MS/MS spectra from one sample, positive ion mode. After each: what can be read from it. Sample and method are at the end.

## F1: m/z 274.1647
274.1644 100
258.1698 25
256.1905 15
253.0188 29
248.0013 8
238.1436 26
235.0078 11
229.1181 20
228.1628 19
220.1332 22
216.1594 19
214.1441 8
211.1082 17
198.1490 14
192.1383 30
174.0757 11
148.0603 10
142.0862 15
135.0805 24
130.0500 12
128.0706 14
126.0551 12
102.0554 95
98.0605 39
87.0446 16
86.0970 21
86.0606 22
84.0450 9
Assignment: Likely formula C13H23NO5 ([M+H]+, ion C13H24NO5+). Likely class: Carboxylic acids and derivatives. (p = 0.95). RT = 79 s.
Peaks: 84.0450 = C4H6NO+; 86.0606 = C4H8NO+; 86.0970 = C5H12N+; 87.0446 = C4H7O2+; 98.0605 = C5H8NO+; 102.0554 = C4H8NO2+; 126.0551 = C6H8NO2+; 128.0706 = C6H10NO2+; 130.0500 = C5H8NO3+; 135.0805 = C9H11O+; 142.0862 = C7H12NO2+; 148.0603 = C5H10NO4+; 174.0757 = C7H12NO4+; 192.1383 = C12H18NO+ (loss of CH6O4); 198.1490 = C11H20NO2+ (loss of C2H4O3); 214.1441 = C11H20NO3+ (loss of C2H4O2); 216.1594 = C11H22NO3+ (loss of C2H2O2); 220.1332 = C13H18NO2+ (loss of 3 H2O); 238.1436 = C13H20NO3+ (loss of 2 H2O); 274.1644 = C13H24NO5+ precursor

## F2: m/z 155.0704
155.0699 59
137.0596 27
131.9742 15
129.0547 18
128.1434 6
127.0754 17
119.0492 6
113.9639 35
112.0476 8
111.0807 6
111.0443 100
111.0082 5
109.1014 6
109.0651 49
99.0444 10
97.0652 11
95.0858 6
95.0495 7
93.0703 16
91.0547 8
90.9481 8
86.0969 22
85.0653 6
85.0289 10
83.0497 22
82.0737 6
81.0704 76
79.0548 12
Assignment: Formula only (level 4): ion C8H11O3+; adduct uncertain. RT = 72 s.
Peaks: 79.0548 = C6H7+ (loss of C2H4O3); 81.0704 = C6H9+ (loss of C2H2O3); 83.0497 = C5H7O+ (loss of C3H4O2); 85.0289 = C4H5O2+ (loss of C4H6O); 85.0653 = C5H9O+ (loss of C3H2O2); 91.0547 = C7H7+ (loss of CH2O2 + H2O); 93.0703 = C7H9+ (loss of CH2O3); 95.0495 = C6H7O+ (loss of C2H4O2); 97.0652 = C6H9O+ (loss of C2H2O2); 99.0444 = C5H7O2+ (loss of C3H4O); 109.0651 = C7H9O+ (loss of CH2O2); 111.0082 = C5H3O3+ (loss of C3H8); 111.0443 = C6H7O2+ (loss of C2H4O); 111.0807 = C7H11O+ (loss of CO2); 119.0492 = C8H7O+ (loss of 2 H2O); 127.0754 = C7H11O2+ (loss of CO); 129.0547 = C6H9O3+ (loss of C2H2); 137.0596 = C8H9O2+ (loss of H2O); 155.0699 = C8H11O3+ precursor

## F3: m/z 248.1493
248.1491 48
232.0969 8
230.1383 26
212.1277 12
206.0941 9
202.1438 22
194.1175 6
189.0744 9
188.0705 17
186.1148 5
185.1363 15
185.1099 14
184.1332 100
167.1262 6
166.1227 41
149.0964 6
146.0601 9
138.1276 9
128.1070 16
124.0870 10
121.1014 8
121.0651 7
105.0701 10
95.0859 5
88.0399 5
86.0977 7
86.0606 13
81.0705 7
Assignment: Likely formula C11H21NO5 ([M+H]+, ion C11H22NO5+). Likely class: Carboxylic acids and derivatives. (p = 0.98). RT = 79 s.
Peaks: 81.0705 = C6H9+; 86.0606 = C4H8NO+; 88.0399 = C3H6NO2+; 95.0859 = C7H11+; 105.0701 = C8H9+; 121.0651 = C8H9O+; 128.1070 = C7H14NO+; 138.1276 = C9H16N+; 146.0601 = C9H8NO+; 149.0964 = C10H13O+ (loss of CH9NO4); 166.1227 = C10H16NO+ (loss of CH6O4); 184.1332 = C10H18NO2+ (loss of CH2O2 + H2O); 194.1175 = C11H16NO2+ (loss of 3 H2O); 202.1438 = C10H20NO3+ (loss of CH2O2); 212.1277 = C11H18NO3+ (loss of 2 H2O); 230.1383 = C11H20NO4+ (loss of H2O); 248.1491 = C11H22NO5+ precursor

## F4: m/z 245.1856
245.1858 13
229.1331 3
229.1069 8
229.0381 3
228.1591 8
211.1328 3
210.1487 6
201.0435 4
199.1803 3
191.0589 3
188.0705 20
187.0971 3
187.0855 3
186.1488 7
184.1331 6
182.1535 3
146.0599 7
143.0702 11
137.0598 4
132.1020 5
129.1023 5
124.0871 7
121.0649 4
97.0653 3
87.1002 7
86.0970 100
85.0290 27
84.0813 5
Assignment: Likely formula C12H24N2O3 ([M+H]+, ion C12H25N2O3+). Likely class: Carboxylic acids and derivatives. (p = 0.90). RT = 81 s.
Peaks: 84.0813 = C5H10N+; 85.0290 = C4H5O2+; 86.0970 = C5H12N+; 129.1023 = C6H13N2O+; 132.1020 = C6H14NO2+; 143.0702 = C7H11O3+; 184.1331 = C10H18NO2+ (loss of C2H7NO); 186.1488 = C10H20NO2+ (loss of C2H5NO); 210.1487 = C12H20NO2+ (loss of H2O + NH3); 228.1591 = C12H22NO3+ (loss of NH3); 245.1858 = C12H25N2O3+ precursor
Structure candidates for C12H24N2O3 [M+H]+, most likely first: Leucylleucine, CC(C)CC(N)C(=O)NC(CC(C)C)C(=O)O 0.08; H-Leu-Ile-OH, CCC(C)C(NC(=O)C(N)CC(C)C)C(=O)O 0.06; not listed 0.86

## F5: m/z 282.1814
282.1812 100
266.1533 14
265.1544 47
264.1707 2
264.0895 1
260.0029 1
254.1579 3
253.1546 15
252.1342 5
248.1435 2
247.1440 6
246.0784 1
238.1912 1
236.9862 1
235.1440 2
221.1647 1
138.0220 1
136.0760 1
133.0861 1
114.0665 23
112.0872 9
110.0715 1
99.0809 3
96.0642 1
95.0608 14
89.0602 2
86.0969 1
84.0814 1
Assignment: The ion is C14H24N3O3+. (p = 0.97). RT = 83 s.
Peaks: 95.0608 = C5H7N2+; 99.0809 = C6H11O+; 112.0872 = C5H10N3+; 114.0665 = C4H8N3O+; 247.1440 = C14H19N2O2+ (loss of H2O + NH3); 252.1342 = C12H18N3O3+ (loss of C2H6); 253.1546 = C13H21N2O3+ (loss of CH3N); 265.1544 = C14H21N2O3+ (loss of NH3); 282.1812 = C14H24N3O3+ precursor

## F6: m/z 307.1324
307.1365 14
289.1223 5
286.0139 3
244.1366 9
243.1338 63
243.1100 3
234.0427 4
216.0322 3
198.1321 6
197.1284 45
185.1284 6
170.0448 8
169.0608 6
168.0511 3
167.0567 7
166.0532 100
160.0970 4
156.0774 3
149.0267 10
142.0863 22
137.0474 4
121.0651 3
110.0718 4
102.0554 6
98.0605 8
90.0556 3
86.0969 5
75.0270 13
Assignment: Likely formula C12H22N2O5S ([M+H]+, ion C12H23N2O5S+). Likely class: Carboxylic acids and derivatives. (p = 0.97). RT = 81 s.
Peaks: 75.0270 = C3H7S+; 86.0969 = C5H12N+; 98.0605 = C5H8NO+; 102.0554 = C4H8NO2+; 142.0863 = C7H12NO2+; 149.0267 = C5H9O3S+; 160.0970 = C7H14NO3+; 166.0532 = C5H12NO3S+; 169.0608 = C7H9N2O3+; 170.0448 = C7H8NO4+; 185.1284 = C9H17N2O2+; 197.1284 = C10H17N2O2+; 243.1338 = C11H19N2O4+ (loss of CH4OS); 289.1223 = C12H21N2O4S+ (loss of H2O)

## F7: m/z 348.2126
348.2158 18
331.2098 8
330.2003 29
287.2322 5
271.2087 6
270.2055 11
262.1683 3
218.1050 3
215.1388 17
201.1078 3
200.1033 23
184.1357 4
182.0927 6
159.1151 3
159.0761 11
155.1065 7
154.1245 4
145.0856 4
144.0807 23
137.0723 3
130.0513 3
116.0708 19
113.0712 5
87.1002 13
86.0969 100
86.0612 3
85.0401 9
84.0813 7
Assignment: Formula only (level 4): C15H29N3O6, [M+H]+. RT = 77 s.
Peaks: 84.0813 = C5H10N+; 85.0401 = C3H5N2O+; 86.0969 = C5H12N+; 113.0712 = C5H9N2O+; 116.0708 = C5H10NO2+; 144.0807 = C10H10N+; 155.1065 = C9H15O2+; 159.0761 = C6H11N2O3+; 182.0927 = C8H12N3O2+; 200.1033 = C8H14N3O3+; 215.1388 = C10H19N2O3+; 348.2158 = C15H30N3O6+ precursor

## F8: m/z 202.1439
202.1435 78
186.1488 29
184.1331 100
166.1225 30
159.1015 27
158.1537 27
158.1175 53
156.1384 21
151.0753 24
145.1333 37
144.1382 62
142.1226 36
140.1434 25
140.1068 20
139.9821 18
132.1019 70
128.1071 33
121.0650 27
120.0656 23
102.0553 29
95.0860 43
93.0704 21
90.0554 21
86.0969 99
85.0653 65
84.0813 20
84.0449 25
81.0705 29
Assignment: Likely formula C10H19NO3 ([M+H]+, ion C10H20NO3+). (p = 0.84). RT = 68 s.
Peaks: 81.0705 = C6H9+; 84.0449 = C4H6NO+; 84.0813 = C5H10N+; 85.0653 = C5H9O+; 86.0969 = C5H12N+; 90.0554 = C3H8NO2+; 93.0704 = C7H9+; 95.0860 = C7H11+; 102.0553 = C4H8NO2+; 120.0656 = C4H10NO3+ (loss of C6H10); 121.0650 = C8H9O+ (loss of C2H11NO2); 128.1071 = C7H14NO+ (loss of C3H6O2); 132.1019 = C6H14NO2+ (loss of C4H6O); 140.1068 = C8H14NO+ (loss of C2H6O2); 140.1434 = C9H18N+ (loss of CH2O3); 142.1226 = C8H16NO+ (loss of C2H4O2); 144.1382 = C8H18NO+ (loss of C2H2O2); 156.1384 = C9H18NO+ (loss of CH2O2); 158.1175 = C8H16NO2+ (loss of C2H4O); 158.1537 = C9H20NO+ (loss of CO2); 159.1015 = C8H15O3+ (loss of C2H5N); 166.1225 = C10H16NO+ (loss of 2 H2O); 184.1331 = C10H18NO2+ (loss of H2O); 202.1435 = C10H20NO3+ precursor

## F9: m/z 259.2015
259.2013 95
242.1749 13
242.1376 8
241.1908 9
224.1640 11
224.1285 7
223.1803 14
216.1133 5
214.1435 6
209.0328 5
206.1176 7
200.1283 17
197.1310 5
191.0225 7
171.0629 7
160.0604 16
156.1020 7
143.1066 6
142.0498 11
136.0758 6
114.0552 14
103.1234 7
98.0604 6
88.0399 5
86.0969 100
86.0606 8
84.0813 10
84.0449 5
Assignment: Likely formula C13H26N2O3 ([M+H]+, ion C13H27N2O3+). Likely class: Fatty Acyls. (p = 0.89). RT = 78 s.
Peaks: 84.0449 = C4H6NO+; 84.0813 = C5H10N+; 86.0606 = C4H8NO+; 86.0969 = C5H12N+; 88.0399 = C3H6NO2+; 98.0604 = C5H8NO+; 103.1234 = C5H15N2+; 114.0552 = C5H8NO2+; 136.0758 = C8H10NO+; 142.0498 = C6H8NO3+; 143.1066 = C8H15O2+; 156.1020 = C8H14NO2+; 200.1283 = C10H18NO3+ (loss of C3H9N); 214.1435 = C11H20NO3+ (loss of C2H7N); 223.1803 = C13H23N2O+ (loss of 2 H2O); 224.1640 = C13H22NO2+ (loss of H2O + NH3); 241.1908 = C13H25N2O2+ (loss of H2O); 242.1749 = C13H24NO3+ (loss of NH3); 259.2013 = C13H27N2O3+ precursor
Structure candidates for C13H26N2O3 [M+H]+, most likely first: NCCCCCNC(=O)CCCCCCC(=O)O (in silico) 0.16; not listed 0.84

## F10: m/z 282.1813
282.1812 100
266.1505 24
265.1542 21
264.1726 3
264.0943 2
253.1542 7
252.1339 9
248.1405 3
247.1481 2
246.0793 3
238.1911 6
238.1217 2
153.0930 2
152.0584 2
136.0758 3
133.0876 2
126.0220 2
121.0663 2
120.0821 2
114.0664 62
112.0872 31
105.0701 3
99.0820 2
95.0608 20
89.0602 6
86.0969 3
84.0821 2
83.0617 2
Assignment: Formula C14H23N3O3 ([M+H]+), rings plus double bonds: 5. No structure assigned. RT = 77 s.
Peaks: 86.0969 = C5H12N+; 95.0608 = C5H7N2+; 105.0701 = C8H9+; 112.0872 = C5H10N3+; 114.0664 = C4H8N3O+; 136.0758 = C8H10NO+; 238.1911 = C13H24N3O+ (loss of CO2); 248.1405 = C13H18N3O2+ (loss of CH6O); 252.1339 = C12H18N3O3+ (loss of C2H6); 253.1542 = C13H21N2O3+ (loss of CH3N); 265.1542 = C14H21N2O3+ (loss of NH3); 266.1505 = C13H20N3O3+ (loss of CH4); 282.1812 = C14H24N3O3+ precursor

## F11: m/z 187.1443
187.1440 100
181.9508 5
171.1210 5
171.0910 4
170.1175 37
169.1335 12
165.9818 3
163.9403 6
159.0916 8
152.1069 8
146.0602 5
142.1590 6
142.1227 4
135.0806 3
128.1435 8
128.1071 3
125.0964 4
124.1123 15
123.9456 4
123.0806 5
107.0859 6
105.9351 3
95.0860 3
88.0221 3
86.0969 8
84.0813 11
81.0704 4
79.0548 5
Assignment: Best ion formula, uncertain: C9H19N2O2+. (p = 0.81). RT = 79 s.
Peaks: 79.0548 = C6H7+; 81.0704 = C6H9+; 84.0813 = C5H10N+; 86.0969 = C5H12N+; 95.0860 = C7H11+ (loss of C2H8N2O2); 107.0859 = C8H11+ (loss of CH8N2O2); 123.0806 = C8H11O+ (loss of CH8N2O); 124.1123 = C8H14N+ (loss of CH5NO2); 128.1071 = C7H14NO+ (loss of C2H5NO); 128.1435 = C8H18N+ (loss of CHNO2); 142.1227 = C8H16NO+ (loss of CH3NO); 152.1069 = C9H14NO+ (loss of H2O + NH3); 169.1335 = C9H17N2O+ (loss of H2O); 170.1175 = C9H16NO2+ (loss of NH3); 187.1440 = C9H19N2O2+ precursor

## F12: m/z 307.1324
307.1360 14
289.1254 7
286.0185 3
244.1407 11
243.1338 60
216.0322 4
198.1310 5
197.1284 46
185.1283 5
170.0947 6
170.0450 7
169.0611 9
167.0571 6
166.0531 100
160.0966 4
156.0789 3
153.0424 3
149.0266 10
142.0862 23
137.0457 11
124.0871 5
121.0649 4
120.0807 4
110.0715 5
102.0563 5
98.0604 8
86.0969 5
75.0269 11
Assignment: Likely formula C12H22N2O5S ([M+H]+, ion C12H23N2O5S+). Likely class: Carboxylic acids and derivatives. (p = 0.96). RT = 70 s.
Peaks: 75.0269 = C3H7S+; 86.0969 = C5H12N+; 98.0604 = C5H8NO+; 121.0649 = C8H9O+; 142.0862 = C7H12NO2+; 149.0266 = C5H9O3S+; 160.0966 = C7H14NO3+; 166.0531 = C5H12NO3S+; 169.0611 = C7H9N2O3+; 170.0450 = C7H8NO4+; 185.1283 = C9H17N2O2+; 197.1284 = C10H17N2O2+; 243.1338 = C11H19N2O4+ (loss of CH4OS); 307.1360 = C12H23N2O5S+ precursor

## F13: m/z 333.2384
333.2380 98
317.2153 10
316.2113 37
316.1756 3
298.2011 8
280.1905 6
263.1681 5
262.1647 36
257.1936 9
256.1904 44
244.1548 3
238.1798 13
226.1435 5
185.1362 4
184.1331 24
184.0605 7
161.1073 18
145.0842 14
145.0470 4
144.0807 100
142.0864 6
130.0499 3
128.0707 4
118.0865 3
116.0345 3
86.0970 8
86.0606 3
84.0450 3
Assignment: Formula C16H32N2O5 ([M+H]+), rings plus double bonds: 2. No structure assigned. RT = 76 s.
Peaks: 86.0970 = C5H12N+; 142.0864 = C7H12NO2+; 144.0807 = C10H10N+; 161.1073 = C10H13N2+; 184.1331 = C10H18NO2+; 238.1798 = C14H24NO2+ (loss of C2H9NO3); 256.1904 = C14H26NO3+ (loss of C2H7NO2); 262.1647 = C12H24NO5+ (loss of C4H9N); 280.1905 = C16H26NO3+ (loss of 2 H2O + NH3); 298.2011 = C16H28NO4+ (loss of H2O + NH3); 316.2113 = C16H30NO5+ (loss of NH3); 333.2380 = C16H33N2O5+ precursor

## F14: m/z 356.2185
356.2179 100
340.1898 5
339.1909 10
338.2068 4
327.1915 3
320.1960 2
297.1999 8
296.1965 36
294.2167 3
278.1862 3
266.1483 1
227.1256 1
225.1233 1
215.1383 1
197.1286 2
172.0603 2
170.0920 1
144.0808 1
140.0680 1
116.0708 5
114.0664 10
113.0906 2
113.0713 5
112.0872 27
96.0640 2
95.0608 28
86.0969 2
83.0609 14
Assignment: Best ion formula, uncertain: C17H30N3O5+. (p = 0.63). RT = 80 s.
Peaks: 83.0609 = C4H7N2+; 86.0969 = C5H12N+; 95.0608 = C5H7N2+; 112.0872 = C5H10N3+; 113.0713 = C5H9N2O+; 114.0664 = C4H8N3O+; 116.0708 = C5H10NO2+; 172.0603 = C7H10NO4+; 197.1286 = C10H17N2O2+; 278.1862 = C15H24N3O2+ (loss of C2H6O3); 296.1965 = C15H26N3O3+ (loss of C2H4O2); 327.1915 = C16H27N2O5+ (loss of CH3N); 338.2068 = C17H28N3O4+ (loss of H2O); 339.1909 = C17H27N2O5+ (loss of NH3); 356.2179 = C17H30N3O5+ precursor

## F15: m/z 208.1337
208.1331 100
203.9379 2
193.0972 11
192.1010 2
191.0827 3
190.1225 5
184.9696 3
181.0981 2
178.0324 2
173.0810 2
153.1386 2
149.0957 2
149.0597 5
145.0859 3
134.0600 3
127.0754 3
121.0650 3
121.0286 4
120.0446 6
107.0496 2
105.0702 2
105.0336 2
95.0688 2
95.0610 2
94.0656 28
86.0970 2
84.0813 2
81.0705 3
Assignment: The ion is C12H18NO2+. Likely class: Benzene and substituted derivatives. (p = 0.99). RT = 82 s.
Peaks: 81.0705 = C6H9+; 84.0813 = C5H10N+; 86.0970 = C5H12N+; 94.0656 = C6H8N+; 105.0336 = C7H5O+; 105.0702 = C8H9+; 107.0496 = C7H7O+; 120.0446 = C7H6NO+ (loss of C5H12O); 121.0286 = C7H5O2+ (loss of C5H13N); 121.0650 = C8H9O+ (loss of C4H9NO); 127.0754 = C7H11O2+ (loss of C5H7N); 134.0600 = C8H8NO+ (loss of C4H10O); 149.0597 = C9H9O2+ (loss of C3H9N); 149.0957 = C10H13O+ (loss of C2H5NO); 190.1225 = C12H16NO+ (loss of H2O); 208.1331 = C12H18NO2+ precursor

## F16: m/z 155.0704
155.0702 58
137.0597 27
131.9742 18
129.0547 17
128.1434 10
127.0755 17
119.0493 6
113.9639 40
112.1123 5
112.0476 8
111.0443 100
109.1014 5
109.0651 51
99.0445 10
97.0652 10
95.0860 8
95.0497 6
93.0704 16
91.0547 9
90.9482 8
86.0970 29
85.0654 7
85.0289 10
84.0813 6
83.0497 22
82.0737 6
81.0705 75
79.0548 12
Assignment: Level 4: C8H11O3+. RT = 78 s.
Peaks: 79.0548 = C6H7+ (loss of C2H4O3); 81.0705 = C6H9+ (loss of C2H2O3); 83.0497 = C5H7O+ (loss of C3H4O2); 85.0289 = C4H5O2+ (loss of C4H6O); 85.0654 = C5H9O+ (loss of C3H2O2); 91.0547 = C7H7+ (loss of CH2O2 + H2O); 93.0704 = C7H9+ (loss of CH2O3); 95.0497 = C6H7O+ (loss of C2H4O2); 97.0652 = C6H9O+ (loss of C2H2O2); 99.0445 = C5H7O2+ (loss of C3H4O); 109.0651 = C7H9O+ (loss of CH2O2); 111.0443 = C6H7O2+ (loss of C2H4O); 119.0493 = C8H7O+ (loss of 2 H2O); 127.0755 = C7H11O2+ (loss of CO); 129.0547 = C6H9O3+ (loss of C2H2); 137.0597 = C8H9O2+ (loss of H2O); 155.0702 = C8H11O3+ precursor

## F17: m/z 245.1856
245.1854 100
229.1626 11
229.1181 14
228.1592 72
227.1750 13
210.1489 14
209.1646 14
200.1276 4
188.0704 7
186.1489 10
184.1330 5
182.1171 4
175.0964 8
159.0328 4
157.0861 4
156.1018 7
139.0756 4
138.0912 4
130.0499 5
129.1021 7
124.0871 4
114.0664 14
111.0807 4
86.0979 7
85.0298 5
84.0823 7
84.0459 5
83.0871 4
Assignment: Likely formula C12H24N2O3 ([M+H]+, ion C12H25N2O3+). (p = 0.94). RT = 67 s.
Peaks: 111.0807 = C7H11O+; 129.1021 = C6H13N2O+; 130.0499 = C5H8NO3+; 156.1018 = C8H14NO2+ (loss of C4H11NO); 157.0861 = C8H13O3+ (loss of C4H12N2); 182.1171 = C10H16NO2+ (loss of C2H9NO); 184.1330 = C10H18NO2+ (loss of C2H7NO); 186.1489 = C10H20NO2+ (loss of C2H5NO); 200.1276 = C10H18NO3+ (loss of C2H7N); 209.1646 = C12H21N2O+ (loss of 2 H2O); 210.1489 = C12H20NO2+ (loss of H2O + NH3); 227.1750 = C12H23N2O2+ (loss of H2O); 228.1592 = C12H22NO3+ (loss of NH3); 245.1854 = C12H25N2O3+ precursor
Structure candidates for C12H24N2O3 [M+H]+, most likely first: NCCCCNC(=O)CCCCCCC(=O)O (in silico) 0.15; N-(6-aminohexanoyl)-6-aminohexanoic acid, NCCCCCC(=O)NCCCCCC(=O)O 0.04; not listed 0.81

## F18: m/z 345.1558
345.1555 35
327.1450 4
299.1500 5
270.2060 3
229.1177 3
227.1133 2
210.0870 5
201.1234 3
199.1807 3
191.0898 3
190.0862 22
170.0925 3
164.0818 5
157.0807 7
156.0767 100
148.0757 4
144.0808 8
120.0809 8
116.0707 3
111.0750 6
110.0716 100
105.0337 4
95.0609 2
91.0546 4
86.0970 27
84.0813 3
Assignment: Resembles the [M+H]+ spectrum of a known compound (O=C(Cc1ccccc1)NC(Cc1cnc[nH]1)C(=O)O, m/z 274.1186); the precursor differs by +C3H5NO. (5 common, 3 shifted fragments) That gives C17H20N4O4 ([M+H]+). The formula is firmer than the structure. RT = 70 s.
Peaks: 91.0546 = C7H7+; 95.0609 = C5H7N2+; 110.0716 = C5H8N3+; 156.0767 = C6H10N3O2+; 164.0818 = C8H10N3O+; 227.1133 = C9H15N4O3+; 299.1500 = C16H19N4O2+ (loss of CH2O2); 327.1450 = C17H19N4O3+ (loss of H2O); 345.1555 = C17H21N4O4+ precursor

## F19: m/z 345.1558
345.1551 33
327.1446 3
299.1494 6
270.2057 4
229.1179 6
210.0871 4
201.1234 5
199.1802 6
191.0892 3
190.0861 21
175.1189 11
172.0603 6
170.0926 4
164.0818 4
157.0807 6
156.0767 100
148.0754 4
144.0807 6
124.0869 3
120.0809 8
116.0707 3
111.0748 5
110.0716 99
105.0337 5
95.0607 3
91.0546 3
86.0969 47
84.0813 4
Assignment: Likely formula C17H20N4O4 ([M+H]+, ion C17H21N4O4+). Likely class: Carboxylic acids and derivatives. (p = 0.99). RT = 76 s.
Peaks: 86.0969 = C5H12N+; 105.0337 = C7H5O+; 110.0716 = C5H8N3+; 120.0809 = C8H10N+; 144.0807 = C10H10N+; 148.0754 = C9H10NO+; 156.0767 = C6H10N3O2+; 172.0603 = C7H10NO4+; 175.1189 = C6H15N4O2+; 190.0861 = C11H12NO2+; 201.1234 = C9H17N2O3+; 210.0871 = C9H12N3O3+; 229.1179 = C10H17N2O4+; 345.1551 = C17H21N4O4+ precursor

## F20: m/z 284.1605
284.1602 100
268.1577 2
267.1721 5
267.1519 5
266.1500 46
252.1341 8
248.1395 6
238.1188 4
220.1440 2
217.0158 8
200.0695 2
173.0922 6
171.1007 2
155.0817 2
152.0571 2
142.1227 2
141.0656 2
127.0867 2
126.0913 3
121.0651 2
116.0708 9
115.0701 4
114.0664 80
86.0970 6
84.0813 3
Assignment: Formula only (level 4): C13H21N3O4, [M+H]+. RT = 73 s.
Peaks: 86.0970 = C5H12N+; 114.0664 = C4H8N3O+; 173.0922 = C7H13N2O3+; 238.1188 = C11H16N3O3+ (loss of C2H6O); 248.1395 = C13H18N3O2+ (loss of 2 H2O); 252.1341 = C12H18N3O3+ (loss of CH4O); 266.1500 = C13H20N3O3+ (loss of H2O); 284.1602 = C13H22N3O4+ precursor

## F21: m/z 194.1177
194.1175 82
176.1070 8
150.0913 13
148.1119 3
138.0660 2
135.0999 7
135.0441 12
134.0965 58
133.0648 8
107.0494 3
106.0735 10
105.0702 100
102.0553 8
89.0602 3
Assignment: Likely formula C11H15NO2 ([M+H]+, ion C11H16NO2+). (p = 0.95). RT = 66 s.
Peaks: 102.0553 = C4H8NO2+ (loss of C7H8); 105.0702 = C8H9+ (loss of C3H7NO2); 133.0648 = C9H9O+ (loss of C2H7NO); 134.0965 = C9H12N+ (loss of C2H4O2); 135.0441 = C8H7O2+ (loss of C3H9N); 150.0913 = C9H12NO+ (loss of C2H4O); 176.1070 = C11H14NO+ (loss of H2O); 194.1175 = C11H16NO2+ precursor
Structure candidates for C11H15NO2 [M+H]+, most likely first: 3-(2-phenylethylamino)propanoic acid, O=C(O)CCNCCc1ccccc1 0.34; not listed 0.66

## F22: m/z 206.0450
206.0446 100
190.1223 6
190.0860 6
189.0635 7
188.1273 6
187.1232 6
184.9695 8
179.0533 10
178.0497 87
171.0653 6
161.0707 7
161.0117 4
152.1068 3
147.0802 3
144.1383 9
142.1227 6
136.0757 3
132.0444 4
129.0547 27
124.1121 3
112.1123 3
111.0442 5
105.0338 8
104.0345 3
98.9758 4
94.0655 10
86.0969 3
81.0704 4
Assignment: Likely formula C10H7NO4 ([M+H]+, ion C10H8NO4+). (p = 0.93). RT = 72 s.
Peaks: 105.0338 = C7H5O+; 132.0444 = C8H6NO+ (loss of C2H2O3); 178.0497 = C9H8NO3+ (loss of CO); 206.0446 = C10H8NO4+ precursor
Structure candidates for C10H7NO4 [M+H]+, most likely first: xanthurenic acid, O=C(O)c1cc(O)c2cccc(O)c2n1 0.28; not listed 0.72

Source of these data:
Organism listed for the study: Homo sapiens
MS platform: Q Exactive
Study design: Soil collected beneath the left hip of two human corpses in a forensic decomposition study was sampled at multiple time points after placement. The design follows soil metabolite changes over days of decomposition, including before and after rupture.
Preparation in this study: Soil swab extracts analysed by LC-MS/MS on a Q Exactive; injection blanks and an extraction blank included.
Treatment: corpse decomposition
Setting: pine forest
Material: soil beneath corpse left hip
Time: 14 days since placement
Health: post rupture
Title: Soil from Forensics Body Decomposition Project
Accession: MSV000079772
